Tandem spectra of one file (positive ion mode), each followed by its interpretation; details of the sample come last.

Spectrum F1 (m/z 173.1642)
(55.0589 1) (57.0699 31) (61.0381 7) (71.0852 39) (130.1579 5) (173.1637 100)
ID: Likely formula C9H20N2O ([M+H]+, ion C9H21N2O+). RT = 1221 s.
Structure candidates for C9H20N2O [M+H]+, most likely first: octylurea, CCCCCCCCNC(N)=O: 48%; something else: 52%
Peak assignments: 173.1637 C9H21N2O+ (precursor); 130.1579 C8H20N+; 71.0852 C5H11+; 57.0699 C4H9+

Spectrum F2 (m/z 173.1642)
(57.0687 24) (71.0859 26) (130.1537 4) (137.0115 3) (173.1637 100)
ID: Likely formula C9H20N2O ([M+H]+, ion C9H21N2O+). RT = 1196 s.
Structure candidates for C9H20N2O [M+H]+, most likely first: octylurea, CCCCCCCCNC(N)=O: 48%; something else: 52%
Peak assignments: 173.1637 C9H21N2O+ (precursor); 71.0859 C5H11+; 57.0687 C4H9+

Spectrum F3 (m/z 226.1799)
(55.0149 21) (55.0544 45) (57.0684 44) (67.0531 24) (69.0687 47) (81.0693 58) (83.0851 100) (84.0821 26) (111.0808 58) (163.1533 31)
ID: Composition C13H24NO2+; not identified further. RT = 1209 s.
Peak assignments: 111.0808 C7H11O+; 84.0821 C5H10N+; 83.0851 C6H11+; 81.0693 C6H9+; 69.0687 C5H9+; 67.0531 C5H7+; 57.0684 C4H9+; 55.0544 C4H7+

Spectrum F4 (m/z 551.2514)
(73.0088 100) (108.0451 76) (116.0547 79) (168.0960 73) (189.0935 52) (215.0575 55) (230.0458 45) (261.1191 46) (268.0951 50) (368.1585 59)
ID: No confident match or formula. RT = 1028 s

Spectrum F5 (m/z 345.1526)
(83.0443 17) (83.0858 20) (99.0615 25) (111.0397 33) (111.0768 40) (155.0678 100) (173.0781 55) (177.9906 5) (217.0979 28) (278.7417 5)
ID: Unassigned. RT = 1154 s

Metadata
Organism or sample type: Streptomyces sp.
Acquired on: 6530A Q-TOF LC/MS
Study design: Extracts of environmental Streptomyces and Nocardia actinobacterial isolates from Mexico were profiled by LC-MS/MS for natural products discovery. The design is a survey of isolates without treatment groups.
Study: Mexican Actinobacterial Isolates
